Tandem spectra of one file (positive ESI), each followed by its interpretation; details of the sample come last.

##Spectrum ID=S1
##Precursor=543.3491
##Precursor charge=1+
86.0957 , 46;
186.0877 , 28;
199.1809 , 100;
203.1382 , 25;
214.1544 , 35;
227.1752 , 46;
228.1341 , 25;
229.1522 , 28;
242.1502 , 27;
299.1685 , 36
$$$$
Ion C25H47N6O7+, likely [M+H]+ of C25H46N6O7; structure open. Observed at 3.3 min.
Peaks:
  242.1502 = C11H20N3O3+
  228.1341 = C10H18N3O3+
  227.1752 = C12H23N2O2+
  214.1544 = C10H20N3O2+
  203.1382 = C9H19N2O3+
  199.1809 = C11H23N2O+
  86.0957 = C5H12N+

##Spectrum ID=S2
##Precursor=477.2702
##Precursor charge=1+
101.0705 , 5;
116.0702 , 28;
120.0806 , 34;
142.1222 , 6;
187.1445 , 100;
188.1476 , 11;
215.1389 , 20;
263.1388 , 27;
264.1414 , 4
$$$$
Ion C24H37N4O6+, likely [M+H]+ of C24H36N4O6; structure open. Class: Polypeptides. Observed at 3.4 min.
Peaks:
  263.1388 = C14H19N2O3+
  215.1389 = C10H19N2O3+
  187.1445 = C9H19N2O2+
  142.1222 = C8H16NO+
  120.0806 = C8H10N+
  116.0702 = C5H10NO2+
  101.0705 = C4H9N2O+
Possible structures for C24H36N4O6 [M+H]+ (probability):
  0.19 CCC(C)C(NC(=O)C(N)C(C)O)C(=O)NC(Cc1ccccc1)C(=O)N1CCCC1C(=O)O (in silico)
  0.03 CC(C)CC(NC(=O)C(N)C(C)O)C(=O)NC(Cc1ccccc1)C(=O)N1CCCC1C(=O)O (in silico)
  0.78 not listed

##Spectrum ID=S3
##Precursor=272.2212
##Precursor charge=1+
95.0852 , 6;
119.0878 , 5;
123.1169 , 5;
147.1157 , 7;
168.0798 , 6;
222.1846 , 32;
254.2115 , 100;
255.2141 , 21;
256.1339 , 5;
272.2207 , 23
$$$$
Ion C15H30NO3+, likely [M+H]+ of C15H29NO3; structure open. Observed at 3.6 min.
Peaks:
  272.2207 = precursor
  254.2115 = C15H28NO2+ (loss of H2O)
  222.1846 = C14H24NO+ (loss of CH6O2)
  147.1157 = C11H15+ (loss of C4H15NO3)
  123.1169 = C9H15+ (loss of C6H15NO3)
  95.0852 = C7H11+ (loss of C8H19NO3)
Possible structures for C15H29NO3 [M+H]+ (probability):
  0.27 COC(=O)CCCCCCCC1CCC(O)C(C)N1
  0.73 not listed

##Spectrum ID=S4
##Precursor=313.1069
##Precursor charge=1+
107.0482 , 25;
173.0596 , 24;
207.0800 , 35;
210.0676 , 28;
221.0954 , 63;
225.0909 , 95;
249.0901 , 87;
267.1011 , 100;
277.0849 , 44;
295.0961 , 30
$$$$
Composition C18H17O5+; not identified further. Observed at 3.7 min.
Peaks:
  295.0961 = C18H15O4+ (loss of H2O)
  277.0849 = C18H13O3+ (loss of 2 H2O)
  267.1011 = C17H15O3+ (loss of CH2O2)
  249.0901 = C17H13O2+ (loss of CH2O2 + H2O)
  225.0909 = C15H13O2+ (loss of C3H4O3)
  221.0954 = C16H13O+ (loss of C2H4O4)
  210.0676 = C14H10O2+•
  207.0800 = C15H11O+ (loss of C3H6O4)
  173.0596 = C11H9O2+ (loss of C7H8O3)
  107.0482 = C7H7O+

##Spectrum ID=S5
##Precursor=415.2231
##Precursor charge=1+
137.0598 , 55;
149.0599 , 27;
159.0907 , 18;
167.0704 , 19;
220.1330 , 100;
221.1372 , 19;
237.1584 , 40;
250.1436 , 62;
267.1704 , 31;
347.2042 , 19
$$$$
Ion C23H31N2O5+, likely [M+H]+ of C23H30N2O5; structure open. Class: Phenols. Observed at 3.8 min.
Peaks:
  267.1704 = C14H23N2O3+ (loss of C9H8O2)
  250.1436 = C14H20NO3+ (loss of C9H11NO2)
  237.1584 = C13H21N2O2+ (loss of C10H10O3)
  220.1330 = C13H18NO2+ (loss of C10H13NO3)
  167.0704 = C9H11O3+
  159.0907 = C10H11N2+
  149.0599 = C9H9O2+
  137.0598 = C8H9O2+
Possible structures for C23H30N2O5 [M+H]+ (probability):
  0.19 COc1cc(CCC(=O)NCCCCNC(=O)CCc2ccc(O)cc2)ccc1O (in silico)
  0.81 not listed

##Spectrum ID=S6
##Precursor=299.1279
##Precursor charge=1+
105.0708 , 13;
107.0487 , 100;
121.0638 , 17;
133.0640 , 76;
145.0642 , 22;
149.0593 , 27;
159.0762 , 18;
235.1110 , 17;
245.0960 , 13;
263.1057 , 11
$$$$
Composition C18H19O4+; not identified further. Observed at 3.9 min.
Peaks:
  263.1057 = C18H15O2+ (loss of 2 H2O)
  245.0960 = C18H13O+ (loss of 3 H2O)
  235.1110 = C17H15O+ (loss of CH2O2 + H2O)
  149.0593 = C9H9O2+ (loss of C9H10O2)
  145.0642 = C10H9O+ (loss of C8H10O3)
  133.0640 = C9H9O+ (loss of C9H10O3)
  121.0638 = C8H9O+ (loss of C10H10O3)
  107.0487 = C7H7O+ (loss of C11H12O3)
Possible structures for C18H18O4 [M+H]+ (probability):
  0.24 Enterolactone, O=C1OCC(Cc2cccc(O)c2)C1Cc1cccc(O)c1
  0.07 3,4-bis[(4-hydroxyphenyl)methyl]oxolan-2-one, O=C1OCC(Cc2ccc(O)cc2)C1Cc1ccc(O)cc1
  0.69 not listed

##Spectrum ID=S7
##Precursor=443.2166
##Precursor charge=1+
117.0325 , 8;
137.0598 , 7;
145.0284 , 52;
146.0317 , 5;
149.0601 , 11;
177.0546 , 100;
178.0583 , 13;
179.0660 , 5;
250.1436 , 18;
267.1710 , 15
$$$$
Composition C24H31N2O6+; not identified further. Class: Cinnamic acids and derivatives. Observed at 3.9 min.
Peaks:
  267.1710 = C14H23N2O3+ (loss of C10H8O3)
  250.1436 = C14H20NO3+ (loss of C10H11NO3)
  179.0660 = C5H11N2O5+
  177.0546 = C10H9O3+
  149.0601 = C9H9O2+
  145.0284 = C9H5O2+
  137.0598 = C8H9O2+
  117.0325 = C8H5O+

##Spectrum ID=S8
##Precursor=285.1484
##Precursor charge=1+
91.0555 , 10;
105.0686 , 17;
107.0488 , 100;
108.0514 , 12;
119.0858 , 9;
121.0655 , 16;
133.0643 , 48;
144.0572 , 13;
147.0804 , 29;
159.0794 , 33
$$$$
Composition C18H21O3+; not identified further. Observed at 4.0 min.
Peaks:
  159.0794 = C11H11O+ (loss of C7H10O2)
  147.0804 = C10H11O+ (loss of C8H10O2)
  144.0572 = C10H8O+•
  133.0643 = C9H9O+ (loss of C9H12O2)
  119.0858 = C9H11+ (loss of C9H10O3)
  107.0488 = C7H7O+ (loss of C11H14O2)

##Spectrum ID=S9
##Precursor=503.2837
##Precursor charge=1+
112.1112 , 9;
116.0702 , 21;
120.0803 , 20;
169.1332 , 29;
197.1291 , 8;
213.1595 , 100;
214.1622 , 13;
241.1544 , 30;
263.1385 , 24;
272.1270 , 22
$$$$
Ion C26H39N4O6+, likely [M+H]+ of C26H38N4O6; structure open. Observed at 4.0 min.
Peaks:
  272.1270 = C16H18NO3+
  263.1385 = C14H19N2O3+
  241.1544 = C12H21N2O3+
  213.1595 = C11H21N2O2+
  169.1332 = C9H17N2O+
  120.0803 = C8H10N+
  116.0702 = C5H10NO2+
  112.1112 = C7H14N+

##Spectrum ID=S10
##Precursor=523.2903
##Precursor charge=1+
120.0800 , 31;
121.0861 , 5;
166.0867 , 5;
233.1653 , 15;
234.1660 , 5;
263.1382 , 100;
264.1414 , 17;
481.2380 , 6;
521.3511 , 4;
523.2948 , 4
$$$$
Ion C29H39N4O5+, likely [M+H]+ of C29H38N4O5; structure open. Observed at 4.1 min.
Peaks:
  523.2948 = precursor
  263.1382 = C14H19N2O3+
  233.1653 = C14H21N2O+
  166.0867 = C9H12NO2+
  120.0800 = C8H10N+
Possible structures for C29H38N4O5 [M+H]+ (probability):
  0.10 CCC(C)C(NC(=O)C(N)Cc1ccccc1)C(=O)N1CCCC1C(=O)NC(Cc1ccccc1)C(=O)O (in silico)
  0.09 CC(C)CC(NC(=O)C(N)Cc1ccccc1)C(=O)N1CCCC1C(=O)NC(Cc1ccccc1)C(=O)O (in silico)
  0.81 not listed

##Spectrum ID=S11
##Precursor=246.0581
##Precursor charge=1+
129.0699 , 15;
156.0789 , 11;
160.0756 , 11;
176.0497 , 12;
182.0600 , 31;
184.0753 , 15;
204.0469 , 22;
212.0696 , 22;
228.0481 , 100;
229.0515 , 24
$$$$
Ion C13H12NO2S+, likely [M+H]+ of C13H11NO2S; structure open. Observed at 4.2 min.
Peaks:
  228.0481 = C13H10NOS+ (loss of H2O)
  212.0696 = C13H10NO2+ (loss of H2S)
  204.0469 = C11H10NOS+ (loss of C2H2O)
  184.0753 = C12H10NO+ (loss of CH2OS)
  182.0600 = C12H8NO+ (loss of CH4OS)
  160.0756 = C10H10NO+ (loss of C3H2OS)
  129.0699 = C10H9+ (loss of C3H3NO2S)

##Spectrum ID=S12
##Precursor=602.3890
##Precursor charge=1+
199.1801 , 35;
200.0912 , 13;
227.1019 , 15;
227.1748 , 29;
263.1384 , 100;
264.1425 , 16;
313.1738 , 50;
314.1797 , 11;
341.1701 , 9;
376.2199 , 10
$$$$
Ion C32H52N5O6+, likely [M+H]+ of C32H51N5O6; structure open. Observed at 4.4 min.
Peaks:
  376.2199 = C15H30N5O6+
  341.1701 = C16H25N2O6+
  313.1738 = C15H25N2O5+
  263.1384 = C14H19N2O3+
  227.1748 = C12H23N2O2+
  227.1019 = C10H15N2O4+
  200.0912 = C9H14NO4+
  199.1801 = C11H23N2O+

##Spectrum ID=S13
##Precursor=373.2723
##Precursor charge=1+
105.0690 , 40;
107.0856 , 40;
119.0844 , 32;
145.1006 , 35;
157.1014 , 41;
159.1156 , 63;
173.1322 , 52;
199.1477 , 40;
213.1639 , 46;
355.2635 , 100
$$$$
Composition C24H37O3+; not identified further. Observed at 4.4 min.
Peaks:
  355.2635 = C24H35O2+ (loss of H2O)
  213.1639 = C16H21+ (loss of C8H16O3)
  199.1477 = C15H19+ (loss of C9H18O3)
  173.1322 = C13H17+
  159.1156 = C12H15+
  157.1014 = C12H13+
  145.1006 = C11H13+
  119.0844 = C9H11+
  107.0856 = C8H11+
  105.0690 = C8H9+

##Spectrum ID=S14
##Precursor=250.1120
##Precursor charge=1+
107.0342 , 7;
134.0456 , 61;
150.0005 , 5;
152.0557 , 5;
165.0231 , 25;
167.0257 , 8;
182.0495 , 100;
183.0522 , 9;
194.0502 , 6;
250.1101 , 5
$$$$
Ion C11H16N5S+, likely [M+H]+ of C11H15N5S; structure open. Class: Imidazopyrimidines. Observed at 4.5 min.
Peaks:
  250.1101 = precursor
  182.0495 = C6H8N5S+ (loss of C5H8)
  165.0231 = C6H5N4S+ (loss of C5H11N)
  134.0456 = C5H4N5+ (loss of C6H12S)
  107.0342 = C4H3N4+ (loss of C7H13NS)
Possible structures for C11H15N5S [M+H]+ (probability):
  0.34 N-(3-methylbut-2-enyl)-2-methylsulfanyl-7H-purin-6-amine, CSc1nc(NCC=C(C)C)c2[nH]cnc2n1
  0.66 not listed

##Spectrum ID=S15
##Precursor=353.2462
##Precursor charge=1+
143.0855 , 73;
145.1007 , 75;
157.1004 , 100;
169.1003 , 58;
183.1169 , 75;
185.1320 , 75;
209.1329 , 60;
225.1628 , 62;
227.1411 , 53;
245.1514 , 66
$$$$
Composition C24H33O2+; not identified further. Class: Steroids and steroid derivatives. Observed at 5.0 min.
Peaks:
  225.1628 = C17H21+ (loss of C7H12O2)
  209.1329 = C16H17+ (loss of C8H16O2)
  185.1320 = C14H17+ (loss of C10H16O2)
  183.1169 = C14H15+ (loss of C10H18O2)
  169.1003 = C13H13+ (loss of C11H20O2)
  157.1004 = C12H13+ (loss of C12H20O2)
  145.1007 = C11H13+
  143.0855 = C11H11+

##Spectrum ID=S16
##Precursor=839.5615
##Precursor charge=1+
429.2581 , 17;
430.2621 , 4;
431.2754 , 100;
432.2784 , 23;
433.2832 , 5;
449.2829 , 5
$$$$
Composition C48H80NaO10+; not identified further. Class: Steroids and steroid derivatives. Observed at 5.0 min.
Peaks:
  449.2829 = C33H37O+
  431.2754 = C24H40NaO5+

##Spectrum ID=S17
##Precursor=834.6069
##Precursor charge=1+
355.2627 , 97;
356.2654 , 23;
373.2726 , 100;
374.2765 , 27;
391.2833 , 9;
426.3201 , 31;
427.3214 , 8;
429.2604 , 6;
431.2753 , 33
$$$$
Composition C48H84NO10+; not identified further. Class: Steroids and steroid derivatives. Observed at 5.3 min.
Peaks:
  429.2604 = C26H37O5+
  426.3201 = C24H44NO5+
  391.2833 = C24H39O4+
  373.2726 = C24H37O3+
  355.2627 = C24H35O2+

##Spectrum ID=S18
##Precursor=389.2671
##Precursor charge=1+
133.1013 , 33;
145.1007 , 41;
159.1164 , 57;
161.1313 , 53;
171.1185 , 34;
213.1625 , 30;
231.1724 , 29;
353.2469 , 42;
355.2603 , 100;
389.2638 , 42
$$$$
Level 3: related to the [M+H-2H2O]+ ion of 3a,4b,7a-trihydroxy-5b-cholanoic acid, CC(CCC(=O)O)C1CCC2C3C(O)CC4C(O)C(O)CCC4(C)C3CCC12C, with +O (+15.9949 Da). That gives C24H37O4+. Suggests an extra oxygen (hydroxylated or oxidized form). The link is tentative. Observed at 5.3 min.
Peaks:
  389.2638 = precursor
  353.2469 = C24H33O2+ (loss of 2 H2O)
  213.1625 = C16H21+ (loss of C8H16O4)
  161.1313 = C12H17+
  159.1164 = C12H15+
  145.1007 = C11H13+
  133.1013 = C10H13+

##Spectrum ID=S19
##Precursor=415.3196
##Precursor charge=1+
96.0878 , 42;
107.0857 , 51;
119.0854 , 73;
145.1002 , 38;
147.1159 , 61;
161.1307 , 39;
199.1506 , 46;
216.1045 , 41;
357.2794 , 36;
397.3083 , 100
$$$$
Composition C27H43O3+; not identified further. Class: Steroids and steroid derivatives. Observed at 5.3 min.
Peaks:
  397.3083 = C27H41O2+ (loss of H2O)
  357.2794 = C24H37O2+ (loss of C3H6O)
  147.1159 = C11H15+
  145.1002 = C11H13+
  119.0854 = C9H11+
  107.0857 = C8H11+

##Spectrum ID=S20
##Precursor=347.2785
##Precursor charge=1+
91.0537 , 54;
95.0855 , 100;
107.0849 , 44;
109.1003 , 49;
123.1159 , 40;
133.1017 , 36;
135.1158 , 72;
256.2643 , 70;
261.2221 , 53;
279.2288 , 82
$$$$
Ion C19H39O5+, likely [M+H]+ of C19H38O5; structure open. Class: Fatty Acyls. Observed at 5.4 min.
Peaks:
  135.1158 = C10H15+
  133.1017 = C10H13+
  123.1159 = C9H15+
  109.1003 = C8H13+
  107.0849 = C8H11+
  95.0855 = C7H11+
  91.0537 = C7H7+
Possible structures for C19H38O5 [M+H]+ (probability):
  0.04 methyl 9,10,18-trihydroxyoctadecanoate, COC(=O)CCCCCCCC(O)C(O)CCCCCCCCO
  0.04 9,18-dihydroxy-10-methoxyoctadecanoic acid, COC(CCCCCCCCO)C(O)CCCCCCCC(=O)O
  0.04 10,18-dihydroxy-9-methoxyoctadecanoic acid, COC(CCCCCCCC(=O)O)C(O)CCCCCCCCO
  0.88 not listed

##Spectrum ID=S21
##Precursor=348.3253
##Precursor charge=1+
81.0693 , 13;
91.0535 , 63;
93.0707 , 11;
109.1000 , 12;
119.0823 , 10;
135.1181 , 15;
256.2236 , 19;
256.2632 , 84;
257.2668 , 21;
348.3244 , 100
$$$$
Composition C23H42NO+; not identified further. Observed at 5.4 min.
Peaks:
  348.3244 = precursor
  256.2632 = C16H34NO+ (loss of C7H8)
  109.1000 = C8H13+
  91.0535 = C7H7+
  81.0693 = C6H9+

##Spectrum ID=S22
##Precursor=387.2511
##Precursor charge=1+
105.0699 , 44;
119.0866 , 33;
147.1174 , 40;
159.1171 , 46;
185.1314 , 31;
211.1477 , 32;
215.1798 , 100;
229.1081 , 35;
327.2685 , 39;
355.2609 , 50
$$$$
Composition C24H35O4+; not identified further. Class: Steroids and steroid derivatives. Observed at 5.4 min.
Peaks:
  215.1798 = C16H23+ (loss of C8H12O4)
  211.1477 = C16H19+ (loss of C8H16O4)
  185.1314 = C14H17+
  159.1171 = C12H15+
  147.1174 = C11H15+
  105.0699 = C8H9+
Possible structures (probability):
  0.13 Bufalin, CC12CCC(O)CC1CCC1C2CCC2(C)C(c3ccc(=O)oc3)CCC12O as [M+H]+
  0.04 3a-7,12-diketo-cholanic-acid, CC(CCC(=O)O)C1CCC2C3C(=O)CC4CC(O)CCC4(C)C3CC(=O)C12C as [M+H-H2O]+
  0.83 not listed

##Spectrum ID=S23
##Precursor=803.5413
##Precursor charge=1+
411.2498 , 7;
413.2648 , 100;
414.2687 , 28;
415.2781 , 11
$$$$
Composition C48H76NaO8+; not identified further. Class: Steroids and steroid derivatives. Observed at 5.5 min.
Peaks:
  413.2648 = C24H38NaO4+

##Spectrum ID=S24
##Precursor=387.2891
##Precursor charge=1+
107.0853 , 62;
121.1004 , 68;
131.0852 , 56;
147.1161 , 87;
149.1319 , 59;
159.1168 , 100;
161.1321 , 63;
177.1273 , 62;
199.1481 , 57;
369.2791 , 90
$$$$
Composition C25H39O3+; not identified further. Class: Steroids and steroid derivatives. Observed at 5.6 min.
Peaks:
  369.2791 = C25H37O2+ (loss of H2O)
  199.1481 = C15H19+ (loss of C10H20O3)
  177.1273 = C12H17O+
  161.1321 = C12H17+
  159.1168 = C12H15+
  149.1319 = C11H17+
  147.1161 = C11H15+
  131.0852 = C10H11+
  121.1004 = C9H13+
  107.0853 = C8H11+

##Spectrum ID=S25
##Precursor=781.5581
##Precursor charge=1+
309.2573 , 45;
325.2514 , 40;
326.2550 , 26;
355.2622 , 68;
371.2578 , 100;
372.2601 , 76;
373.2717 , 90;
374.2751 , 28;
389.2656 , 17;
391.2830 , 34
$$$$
Composition C48H77O8+; not identified further. Class: Steroids and steroid derivatives. Observed at 5.8 min.
Peaks:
  391.2830 = C24H39O4+
  389.2656 = C24H37O4+
  373.2717 = C24H37O3+
  371.2578 = C24H35O3+
  355.2622 = C24H35O2+
  325.2514 = C23H33O+
  309.2573 = C23H33+

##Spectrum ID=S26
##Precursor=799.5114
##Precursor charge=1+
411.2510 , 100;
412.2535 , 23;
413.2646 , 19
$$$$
Composition C48H72NaO8+; not identified further. Observed at 5.8 min.
Peaks:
  413.2646 = C24H38NaO4+

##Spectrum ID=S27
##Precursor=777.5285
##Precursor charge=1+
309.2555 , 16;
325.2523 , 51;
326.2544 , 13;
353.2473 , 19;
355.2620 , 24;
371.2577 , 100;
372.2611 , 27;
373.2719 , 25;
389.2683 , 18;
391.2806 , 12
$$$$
Composition C48H73O8+; not identified further. Class: Steroids and steroid derivatives. Observed at 5.8 min.
Peaks:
  389.2683 = C24H37O4+
  373.2719 = C24H37O3+
  371.2577 = C24H35O3+
  355.2620 = C24H35O2+
  353.2473 = C24H33O2+
  325.2523 = C23H33O+
  309.2555 = C23H33+

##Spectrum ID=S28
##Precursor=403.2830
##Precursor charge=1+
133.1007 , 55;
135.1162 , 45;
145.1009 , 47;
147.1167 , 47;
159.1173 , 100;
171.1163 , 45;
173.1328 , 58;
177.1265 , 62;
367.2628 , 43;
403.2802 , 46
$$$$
Composition C25H39O4+; not identified further. Observed at 6.1 min.
Peaks:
  403.2802 = precursor
  367.2628 = C25H35O2+ (loss of 2 H2O)
  177.1265 = C12H17O+
  173.1328 = C13H17+
  171.1163 = C13H15+
  159.1173 = C12H15+
  147.1167 = C11H15+
  145.1009 = C11H13+
  135.1162 = C10H15+
  133.1007 = C10H13+

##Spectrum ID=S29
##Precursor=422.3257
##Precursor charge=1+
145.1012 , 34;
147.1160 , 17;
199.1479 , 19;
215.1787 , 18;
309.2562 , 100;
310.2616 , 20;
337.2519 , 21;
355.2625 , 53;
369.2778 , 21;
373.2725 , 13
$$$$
Composition C25H44NO4+; not identified further. Class: Steroids and steroid derivatives. Observed at 6.7 min.
Peaks:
  373.2725 = C24H37O3+ (loss of CH7NO)
  369.2778 = C25H37O2+ (loss of 2 H2O + NH3)
  355.2625 = C24H35O2+ (loss of CH9NO2)
  337.2519 = C24H33O+ (loss of CH11NO3)
  309.2562 = C23H33+ (loss of C2H11NO4)
  215.1787 = C16H23+
  199.1479 = C15H19+
  147.1160 = C11H15+
  145.1012 = C11H13+

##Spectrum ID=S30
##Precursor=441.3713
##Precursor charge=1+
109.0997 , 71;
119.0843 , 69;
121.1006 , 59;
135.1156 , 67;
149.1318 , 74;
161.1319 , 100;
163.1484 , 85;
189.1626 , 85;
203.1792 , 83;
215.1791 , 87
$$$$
Composition C30H49O2+; not identified further. Observed at 7.3 min.
Peaks:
  215.1791 = C16H23+
  203.1792 = C15H23+
  189.1626 = C14H21+
  163.1484 = C12H19+
  161.1319 = C12H17+
  149.1318 = C11H17+
  135.1156 = C10H15+
  121.1006 = C9H13+
  119.0843 = C9H11+

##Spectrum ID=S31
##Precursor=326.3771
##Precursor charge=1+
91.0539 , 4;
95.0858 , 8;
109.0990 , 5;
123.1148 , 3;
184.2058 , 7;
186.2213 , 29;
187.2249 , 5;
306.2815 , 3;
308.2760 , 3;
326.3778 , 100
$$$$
Composition C22H48N+; not identified further. Class: Organonitrogen compounds. Observed at 7.4 min.
Peaks:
  326.3778 = precursor
  186.2213 = C12H28N+ (loss of C10H20)
  184.2058 = C12H26N+ (loss of C10H22)

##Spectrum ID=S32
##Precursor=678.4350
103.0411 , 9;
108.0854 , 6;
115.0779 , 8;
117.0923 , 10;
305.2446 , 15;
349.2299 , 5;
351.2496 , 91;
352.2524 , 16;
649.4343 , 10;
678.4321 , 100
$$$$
No annotation. Observed at 7.9 min.

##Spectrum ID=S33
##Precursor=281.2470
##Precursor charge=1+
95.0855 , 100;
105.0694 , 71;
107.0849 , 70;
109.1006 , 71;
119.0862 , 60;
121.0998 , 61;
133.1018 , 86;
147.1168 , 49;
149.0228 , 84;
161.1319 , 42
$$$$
Composition C18H33O2+; not identified further. Class: Fatty Acyls. Observed at 8.1 min.
Peaks:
  147.1168 = C11H15+ (loss of C7H18O2)
  119.0862 = C9H11+ (loss of C9H22O2)
  109.1006 = C8H13+ (loss of C10H20O2)
  107.0849 = C8H11+ (loss of C10H22O2)
  105.0694 = C8H9+ (loss of C10H24O2)
  95.0855 = C7H11+ (loss of C11H22O2)

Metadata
Species: Mus musculus
Acquired on: maXis
Study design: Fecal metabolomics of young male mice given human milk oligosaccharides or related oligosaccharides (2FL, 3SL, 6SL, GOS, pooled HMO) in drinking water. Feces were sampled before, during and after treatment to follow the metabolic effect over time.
Sample: method: C18 reverse phase, positive ESI LC-MS/MS; treatment: GOS in drinking water; treatment stage: Treatment; material: feces; time: day of treatment: d7
Accession: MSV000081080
